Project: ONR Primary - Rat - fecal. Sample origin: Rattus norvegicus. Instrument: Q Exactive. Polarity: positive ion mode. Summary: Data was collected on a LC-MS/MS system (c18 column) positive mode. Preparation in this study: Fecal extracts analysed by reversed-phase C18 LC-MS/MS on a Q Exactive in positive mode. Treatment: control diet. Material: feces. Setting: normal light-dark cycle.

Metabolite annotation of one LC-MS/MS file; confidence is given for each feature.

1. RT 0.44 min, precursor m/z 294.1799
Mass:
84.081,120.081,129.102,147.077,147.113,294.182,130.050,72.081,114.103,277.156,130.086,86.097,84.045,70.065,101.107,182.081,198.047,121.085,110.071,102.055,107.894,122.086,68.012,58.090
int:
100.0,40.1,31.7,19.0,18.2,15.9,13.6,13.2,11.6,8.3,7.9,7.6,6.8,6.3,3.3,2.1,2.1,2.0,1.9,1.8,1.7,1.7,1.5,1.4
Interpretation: Level 3: related to the [M+H]+ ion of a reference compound, NCCCCC(NC(=O)Cc1ccccc1)C(=O)O, with +CH3N (+29.0265 Da). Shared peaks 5, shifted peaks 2. So [M+H]+ of C15H23N3O3. The link is tentative.
Annotated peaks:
  294.182 precursor
  277.156 C15H21N2O3+ (loss of NH3)
  147.113 C6H15N2O2+
  130.086 C6H12NO2+
  129.102 C6H13N2O+
  120.081 C8H10N+
  101.107 C5H13N2+
  84.081 C5H10N+

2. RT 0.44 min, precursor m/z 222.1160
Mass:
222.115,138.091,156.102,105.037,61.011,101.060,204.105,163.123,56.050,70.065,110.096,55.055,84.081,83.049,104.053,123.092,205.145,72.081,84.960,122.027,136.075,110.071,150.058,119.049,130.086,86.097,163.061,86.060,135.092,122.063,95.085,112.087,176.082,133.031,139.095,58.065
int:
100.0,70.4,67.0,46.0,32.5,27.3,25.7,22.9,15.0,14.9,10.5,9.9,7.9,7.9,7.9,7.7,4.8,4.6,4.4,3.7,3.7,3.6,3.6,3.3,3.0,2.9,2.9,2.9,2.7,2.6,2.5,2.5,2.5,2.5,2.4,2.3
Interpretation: C9H20NO3S+; most likely C9H19NO3S as [M+H]+. No structure assigned.
Annotated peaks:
  222.115 precursor
  204.105 C9H18NO2S+ (loss of H2O)
  156.102 C8H14NO2+ (loss of CH6OS)
  150.058 C5H12NO2S+ (loss of C4H8O)
  138.091 C8H12NO+ (loss of CH8O2S)
  136.075 C8H10NO+ (loss of CH10O2S)
  130.086 C6H12NO2+ (loss of C3H8OS)
  122.027 C3H8NO2S+
  119.049 C8H7O+
  110.096 C7H12N+
  105.037 C4H9OS+
  104.053 C4H10NS+
  101.060 C5H9O2+
  86.097 C5H12N+
  86.060 C4H8NO+
  84.081 C5H10N+
  83.049 C5H7O+
  72.081 C4H10N+
  70.065 C4H8N+
  61.011 C2H5S+
  56.050 C3H6N+
  55.055 C4H7+

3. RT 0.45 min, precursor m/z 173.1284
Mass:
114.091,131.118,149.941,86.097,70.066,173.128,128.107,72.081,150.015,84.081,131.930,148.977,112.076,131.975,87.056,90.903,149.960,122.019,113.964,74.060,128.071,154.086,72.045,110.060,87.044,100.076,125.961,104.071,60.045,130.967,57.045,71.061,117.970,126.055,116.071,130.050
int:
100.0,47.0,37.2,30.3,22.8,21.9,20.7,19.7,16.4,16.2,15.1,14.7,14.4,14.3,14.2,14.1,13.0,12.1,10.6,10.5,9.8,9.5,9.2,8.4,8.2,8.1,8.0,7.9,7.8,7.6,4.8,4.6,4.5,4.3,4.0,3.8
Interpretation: C8H17N2O2+; most likely C8H16N2O2 as [M+H]+. No structure assigned. Likely class: Carboxylic acids and derivatives.
Annotated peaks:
  173.128 precursor
  131.118 C6H15N2O+ (loss of C2H2O)
  128.107 C7H14NO+ (loss of CH3NO)
  128.071 C6H10NO2+ (loss of C2H7N)
  116.071 C5H10NO2+ (loss of C3H7N)
  114.091 C6H12NO+ (loss of C2H5NO)
  112.076 C6H10NO+ (loss of C2H7NO)
  110.060 C6H8NO+ (loss of C2H9NO)
  104.071 C4H10NO2+ (loss of C4H7N)
  100.076 C5H10NO+ (loss of C3H7NO)
  87.056 C3H7N2O+ (loss of C5H10O)
  87.044 C4H7O2+ (loss of C4H10N2)
  86.097 C5H12N+ (loss of C3H5NO2)
  84.081 C5H10N+ (loss of C3H7NO2)
  74.060 C3H8NO+ (loss of C5H9NO)
  72.081 C4H10N+
  72.045 C3H6NO+
  71.061 C3H7N2+
  70.066 C4H8N+
  60.045 C2H6NO+
  57.045 C2H5N2+
Ranked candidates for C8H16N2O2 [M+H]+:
  N-(4-acetamidobutyl)acetamide, CC(=O)NCCCCNC(C)=O (0.16)
  CC(=O)C(=O)NCCCCCN (in silico) (0.12)
  other (0.72)

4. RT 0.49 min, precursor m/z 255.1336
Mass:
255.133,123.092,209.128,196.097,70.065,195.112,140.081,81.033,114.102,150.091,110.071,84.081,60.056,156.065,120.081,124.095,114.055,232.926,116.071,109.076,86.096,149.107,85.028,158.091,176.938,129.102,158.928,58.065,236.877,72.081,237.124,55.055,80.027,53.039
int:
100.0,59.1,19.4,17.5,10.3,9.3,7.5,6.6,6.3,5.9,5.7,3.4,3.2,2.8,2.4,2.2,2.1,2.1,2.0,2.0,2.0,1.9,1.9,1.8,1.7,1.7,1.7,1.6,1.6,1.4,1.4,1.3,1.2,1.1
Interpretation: Best ion formula, uncertain: C12H19N2O4+.
Annotated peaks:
  255.133 precursor
  209.128 C11H17N2O2+ (loss of CH2O2)
  196.097 C10H14NO3+ (loss of C2H5NO)
  195.112 C10H15N2O2+ (loss of C2H4O2)
  156.065 C7H10NO3+ (loss of C5H9NO)
  150.091 C9H12NO+
  123.092 C7H11N2+
  120.081 C8H10N+
  84.081 C5H10N+
  81.033 C5H5O+
  70.065 C4H8N+
Ranked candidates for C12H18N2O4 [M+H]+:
  CC(C)C(NC(=O)CNCc1ccco1)C(=O)O (0.11)
  other (0.89)

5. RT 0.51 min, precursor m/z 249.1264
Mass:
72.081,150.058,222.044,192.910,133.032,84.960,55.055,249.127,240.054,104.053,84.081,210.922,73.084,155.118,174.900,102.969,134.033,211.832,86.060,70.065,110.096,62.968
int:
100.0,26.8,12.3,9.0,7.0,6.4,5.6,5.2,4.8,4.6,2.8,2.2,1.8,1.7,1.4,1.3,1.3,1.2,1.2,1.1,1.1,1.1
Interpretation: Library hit: CSCCC(NC(=O)C(N)C(C)C)C(=O)O; C10H20N2O3S; [M+H]+. (Organic acids and derivatives > Carboxylic acids and derivatives).
Annotated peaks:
  249.127 precursor
  155.118 C8H15N2O+ (loss of C2H6O2S)
  150.058 C5H12NO2S+ (*NC(CCSC)C(=O)O)
  133.032 C5H9O2S+ (*C(CCSC)C(=O)O)
  104.053 C4H10NS+
  84.081 C5H10N+
  72.081 C4H10N+ valine immonium
  70.065 C4H8N+
  55.055 C4H7+

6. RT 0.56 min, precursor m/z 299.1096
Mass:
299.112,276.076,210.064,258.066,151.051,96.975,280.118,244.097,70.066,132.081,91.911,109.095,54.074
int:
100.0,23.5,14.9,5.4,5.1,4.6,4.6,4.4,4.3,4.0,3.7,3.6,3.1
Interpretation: Unassigned.

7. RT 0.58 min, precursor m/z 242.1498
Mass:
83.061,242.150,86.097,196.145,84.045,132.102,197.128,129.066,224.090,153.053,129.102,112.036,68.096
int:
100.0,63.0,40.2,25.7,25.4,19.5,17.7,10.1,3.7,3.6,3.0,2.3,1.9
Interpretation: Ion formula C11H20N3O3+; adduct and structure open. Likely class: Carboxylic acids and derivatives.
Annotated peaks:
  242.150 precursor
  197.128 C10H17N2O2+ (loss of CH3NO)
  196.145 C10H18N3O+ (loss of CH2O2)
  132.102 C6H14NO2+
  129.066 C5H9N2O2+
  86.097 C5H12N+
  84.045 C4H6NO+
  83.061 C4H7N2+

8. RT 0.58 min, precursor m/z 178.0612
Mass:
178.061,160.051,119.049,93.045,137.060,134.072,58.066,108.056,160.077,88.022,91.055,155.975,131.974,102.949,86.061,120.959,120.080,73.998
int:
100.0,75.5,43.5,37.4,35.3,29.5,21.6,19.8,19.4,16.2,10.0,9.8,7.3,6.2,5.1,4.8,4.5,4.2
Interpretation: Ion formula C8H8N3O2+; adduct and structure open.
Annotated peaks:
  178.061 precursor
  160.051 C8H6N3O+ (loss of H2O)
  134.072 C7H8N3+ (loss of CO2)
  108.056 C5H6N3+ (loss of C3H2O2)
  93.045 C5H5N2+ (loss of C3H3NO2)
  91.055 C7H7+ (loss of CHN3O2)

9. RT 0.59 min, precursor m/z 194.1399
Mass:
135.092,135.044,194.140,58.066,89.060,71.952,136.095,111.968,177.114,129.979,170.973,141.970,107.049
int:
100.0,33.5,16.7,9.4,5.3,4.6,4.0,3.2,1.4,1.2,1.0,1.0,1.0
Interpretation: C9H16N5+; most likely C9H15N5 as [M+H]+. No structure assigned.
Annotated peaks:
  194.140 precursor
  135.092 C8H11N2+ (loss of CH5N3)
  58.066 C3H8N+

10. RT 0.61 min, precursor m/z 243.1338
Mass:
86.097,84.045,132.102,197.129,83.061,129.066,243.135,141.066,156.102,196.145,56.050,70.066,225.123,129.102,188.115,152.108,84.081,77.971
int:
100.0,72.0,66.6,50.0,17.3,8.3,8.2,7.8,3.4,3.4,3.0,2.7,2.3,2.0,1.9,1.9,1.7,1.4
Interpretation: Level 3: related to the [M+H]+ ion of Pyroglutamylvaline, CC(C)C(NC(=O)C1CCC(=O)N1)C(=O)O, with +CH2 (+14.0157 Da). (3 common, 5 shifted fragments) That gives C11H18N2O4 ([M+H]+). Most simply one more CH2 (methylated form or homolog), position undetermined. The scaffold is a hypothesis.
Annotated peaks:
  243.135 precursor
  225.123 C11H17N2O3+ (loss of H2O)
  197.129 C10H17N2O2+ (loss of CH2O2)
  152.108 C9H14NO+ (loss of C2H5NO3)
  132.102 C6H14NO2+
  129.066 C5H9N2O2+
  86.097 C5H12N+
  84.081 C5H10N+
  84.045 C4H6NO+
  70.066 C4H8N+
  56.050 C3H6N+

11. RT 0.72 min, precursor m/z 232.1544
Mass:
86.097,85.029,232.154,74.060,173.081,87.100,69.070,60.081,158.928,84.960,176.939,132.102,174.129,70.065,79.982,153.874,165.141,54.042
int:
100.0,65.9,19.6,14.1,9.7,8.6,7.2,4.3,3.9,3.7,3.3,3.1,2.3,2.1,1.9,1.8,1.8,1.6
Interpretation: acylcarnitine; CAR 4:0; C11H21NO4; [M+H]+.
Annotated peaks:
  232.154 precursor
  173.081 C8H13O4+ (loss of C3H9N)
  86.097 C5H12N+
  85.029 C4H5O2+
  74.060 C3H8NO+
  69.070 C5H9+
  60.081 C3H10N+

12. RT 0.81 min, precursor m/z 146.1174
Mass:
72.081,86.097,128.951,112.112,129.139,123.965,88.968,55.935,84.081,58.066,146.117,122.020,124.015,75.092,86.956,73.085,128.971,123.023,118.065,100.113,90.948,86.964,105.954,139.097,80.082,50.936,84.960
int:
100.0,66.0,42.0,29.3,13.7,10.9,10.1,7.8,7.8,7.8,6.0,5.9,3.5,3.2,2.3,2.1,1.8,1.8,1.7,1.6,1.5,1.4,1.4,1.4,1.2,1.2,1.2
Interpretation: Ion formula C7H16NO2+; adduct and structure open.
Annotated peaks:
  146.117 precursor
  86.097 C5H12N+ (loss of C2H4O2)
  84.081 C5H10N+ (loss of C2H6O2)
  72.081 C4H10N+ (loss of C3H6O2)
  58.066 C3H8N+ (loss of C4H8O2)

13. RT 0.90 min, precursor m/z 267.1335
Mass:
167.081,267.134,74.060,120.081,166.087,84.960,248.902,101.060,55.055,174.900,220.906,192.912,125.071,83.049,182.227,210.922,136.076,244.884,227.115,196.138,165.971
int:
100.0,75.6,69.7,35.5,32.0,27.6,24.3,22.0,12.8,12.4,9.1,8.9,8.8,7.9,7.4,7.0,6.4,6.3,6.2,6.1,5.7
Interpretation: C13H19N2O4+; most likely C13H18N2O4 as [M+H]+. No structure assigned.
Annotated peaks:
  267.134 precursor
  167.081 C8H11N2O2+
  166.087 C9H12NO2+
  136.076 C8H10NO+
  125.071 C6H9N2O+
  120.081 C8H10N+
  101.060 C5H9O2+
  83.049 C5H7O+
  74.060 C3H8NO+
  55.055 C4H7+
Ranked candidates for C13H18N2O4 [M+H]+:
  H-Thr-Phe-OH, CC(O)C(N)C(=O)NC(Cc1ccccc1)C(=O)O (0.30)
  other (0.70)

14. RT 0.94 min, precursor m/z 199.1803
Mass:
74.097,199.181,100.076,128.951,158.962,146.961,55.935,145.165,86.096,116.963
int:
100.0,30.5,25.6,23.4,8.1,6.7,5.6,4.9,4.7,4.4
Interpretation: C11H23N2O+; most likely C11H22N2O as [M+H]+. No structure assigned.
Annotated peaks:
  199.181 precursor
  100.076 C5H10NO+ (loss of C6H13N)
  86.096 C5H12N+
  74.097 C4H12N+
Ranked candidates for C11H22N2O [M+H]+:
  3-cyclohexyl-1,1-diethylurea, CCN(CC)C(=O)NC1CCCCC1 (0.18)
  other (0.82)

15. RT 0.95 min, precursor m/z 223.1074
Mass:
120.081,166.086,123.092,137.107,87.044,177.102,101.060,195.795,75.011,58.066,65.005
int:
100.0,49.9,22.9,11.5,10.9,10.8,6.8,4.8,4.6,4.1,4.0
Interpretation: [M+H]+ of C11H14N2O3: Glycyl-phenylalanine, NCC(=O)NC(Cc1ccccc1)C(=O)O, or an isomer much like it. Likely class: Carboxylic acids and derivatives.
Annotated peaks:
  177.102 C10H13N2O+ (loss of CH2O2)
  166.086 C9H12NO2+ (loss of C2H3NO)
  137.107 C8H13N2+ (loss of C3H2O3)
  123.092 C7H11N2+
  120.081 C8H10N+
  101.060 C5H9O2+
  87.044 C4H7O2+
  58.066 C3H8N+
Ranked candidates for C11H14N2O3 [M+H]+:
  Glycyl-phenylalanine, NCC(=O)NC(Cc1ccccc1)C(=O)O (0.90)
  other (0.10)

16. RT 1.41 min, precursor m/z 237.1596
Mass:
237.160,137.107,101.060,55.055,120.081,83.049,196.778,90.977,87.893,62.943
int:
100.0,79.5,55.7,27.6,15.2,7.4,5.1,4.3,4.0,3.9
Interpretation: Ion formula C13H21N2O2+; adduct and structure open.
Annotated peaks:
  237.160 precursor
  137.107 C8H13N2+
  120.081 C8H10N+
  101.060 C5H9O2+
  83.049 C5H7O+
  55.055 C4H7+

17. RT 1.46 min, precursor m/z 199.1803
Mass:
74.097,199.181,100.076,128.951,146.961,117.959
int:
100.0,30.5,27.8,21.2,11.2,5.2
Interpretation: C11H23N2O+; most likely C11H22N2O as [M+H]+. No structure assigned. Likely class: Organic carbonic acids and derivatives.
Annotated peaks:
  199.181 precursor
  100.076 C5H10NO+ (loss of C6H13N)
  74.097 C4H12N+
Ranked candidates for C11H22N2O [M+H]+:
  3-cyclohexyl-1,1-diethylurea, CCN(CC)C(=O)NC1CCCCC1 (0.18)
  other (0.82)

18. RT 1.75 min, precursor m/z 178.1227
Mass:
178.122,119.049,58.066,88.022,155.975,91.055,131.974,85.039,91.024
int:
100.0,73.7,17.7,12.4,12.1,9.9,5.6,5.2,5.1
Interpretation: Ion formula C11H16NO+; adduct and structure open.
Annotated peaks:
  178.122 precursor
  119.049 C8H7O+ (loss of C3H9N)
  91.055 C7H7+ (loss of C4H9NO)
  58.066 C3H8N+
Ranked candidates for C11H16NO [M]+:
  trimethyl(phenacyl)azanium, C[N+](C)(C)CC(=O)c1ccccc1 (0.23)
  (3-formylphenyl)methyl-trimethylazanium, C[N+](C)(C)Cc1cccc(C=O)c1 (0.18)
  (2-formylphenyl)methyl-trimethylazanium, C[N+](C)(C)Cc1ccccc1C=O (0.17)
  (4-formylphenyl)methyl-trimethylazanium, C[N+](C)(C)Cc1ccc(C=O)cc1 (0.04)
  other (0.38)
